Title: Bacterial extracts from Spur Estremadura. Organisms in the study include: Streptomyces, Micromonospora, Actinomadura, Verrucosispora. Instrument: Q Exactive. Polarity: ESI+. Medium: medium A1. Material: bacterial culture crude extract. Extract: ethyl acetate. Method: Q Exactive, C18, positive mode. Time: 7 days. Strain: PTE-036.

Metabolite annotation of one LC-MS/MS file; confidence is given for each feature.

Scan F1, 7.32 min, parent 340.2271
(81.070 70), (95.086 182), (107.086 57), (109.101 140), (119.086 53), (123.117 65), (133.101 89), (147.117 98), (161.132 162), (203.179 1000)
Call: Fragments: 203.179 C15H23+, 161.132 C12H17+, 95.086 C7H11+. Ion formula C22H30NO2+; adduct and structure open.

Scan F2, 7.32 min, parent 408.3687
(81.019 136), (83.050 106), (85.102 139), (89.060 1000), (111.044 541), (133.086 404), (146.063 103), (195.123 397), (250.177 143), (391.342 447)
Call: Main product ions: 391.342 C22H47O5+, 195.123 C8H19O5+, 111.044 C6H7O2+, 85.102 C6H13+, 83.050 C5H7O+, 81.019 CH5O4+. Ion C22H50NO5+, likely [M+NH4]+ of C22H46O5; structure open.
Structure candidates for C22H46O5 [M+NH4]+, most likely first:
  2-[2-[2-(2-tetradecoxyethoxy)ethoxy]ethoxy]ethanol, CCCCCCCCCCCCCCOCCOCCOCCOCCO, p=0.41
  other, p=0.59

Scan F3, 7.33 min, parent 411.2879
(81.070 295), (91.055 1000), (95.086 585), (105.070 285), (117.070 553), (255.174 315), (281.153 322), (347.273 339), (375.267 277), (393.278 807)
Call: Peaks explained: 393.278 C27H37O2+, 117.070 C9H9+, 95.086 C7H11+, 91.055 C7H7+. Precursor ion composition C27H39O3+; no structure assigned.

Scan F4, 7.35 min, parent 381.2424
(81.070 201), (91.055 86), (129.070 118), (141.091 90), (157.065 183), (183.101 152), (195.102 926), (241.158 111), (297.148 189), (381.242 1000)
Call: Best ion formula, uncertain: C25H33O3+.

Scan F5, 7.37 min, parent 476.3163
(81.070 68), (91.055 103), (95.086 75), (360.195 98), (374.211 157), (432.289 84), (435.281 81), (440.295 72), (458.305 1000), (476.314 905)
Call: Assigned ions: 458.305 C31H40NO2+, 374.211 C25H28NO2+, 91.055 C7H7+. Ion formula C31H42NO3+; adduct and structure open.

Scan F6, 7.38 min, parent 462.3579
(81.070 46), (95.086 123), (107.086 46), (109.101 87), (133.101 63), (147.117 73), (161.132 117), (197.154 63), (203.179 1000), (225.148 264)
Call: Main product ions: 225.148 C13H21O3+, 203.179 C15H23+, 161.132 C12H17+, 95.086 C7H11+. Ion C28H48NO4+, likely [M+NH4]+ of C28H44O4; structure open.

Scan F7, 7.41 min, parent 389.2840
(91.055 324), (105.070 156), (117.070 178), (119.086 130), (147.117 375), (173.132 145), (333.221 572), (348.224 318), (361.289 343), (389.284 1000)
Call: Best ion formula, uncertain: C28H37O+. This ion alone may not settle the call.

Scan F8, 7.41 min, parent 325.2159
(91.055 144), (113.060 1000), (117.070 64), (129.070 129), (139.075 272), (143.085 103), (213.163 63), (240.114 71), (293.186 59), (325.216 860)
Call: Fragment formulas: 139.075 C8H11O2+, 113.060 C6H9O2+, 91.055 C7H7+. Ion formula C22H29O2+; adduct and structure open.

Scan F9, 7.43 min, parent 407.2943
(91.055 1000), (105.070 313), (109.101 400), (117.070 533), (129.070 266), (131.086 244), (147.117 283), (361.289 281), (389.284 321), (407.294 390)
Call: Assigned ions: 117.070 C9H9+, 109.101 C8H13+, 91.055 C7H7+. Best ion formula, uncertain: C28H39O2+.

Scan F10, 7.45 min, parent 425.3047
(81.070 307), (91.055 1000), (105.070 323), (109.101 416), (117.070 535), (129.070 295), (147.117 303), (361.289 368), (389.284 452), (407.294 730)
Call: Peaks explained: 407.294 C28H39O2+, 389.284 C28H37O+, 117.070 C9H9+, 91.055 C7H7+. Ion formula C28H41O3+; adduct and structure open.

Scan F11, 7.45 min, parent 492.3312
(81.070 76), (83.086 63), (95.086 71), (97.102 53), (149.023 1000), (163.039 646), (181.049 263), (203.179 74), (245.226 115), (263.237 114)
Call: Fragments: 245.226 C18H29+, 181.049 C9H9O4+, 163.039 C9H7O3+, 149.023 C8H5O3+. Ion C28H46NO6+, likely [M+NH4]+ of C28H42O6; structure open.

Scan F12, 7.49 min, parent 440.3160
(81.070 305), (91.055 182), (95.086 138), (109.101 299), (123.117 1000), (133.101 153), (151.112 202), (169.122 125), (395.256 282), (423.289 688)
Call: Assigned ions: 423.289 C28H39O3+, 123.117 C9H15+, 81.070 C6H9+. Ion formula C28H42NO3+; adduct and structure open.
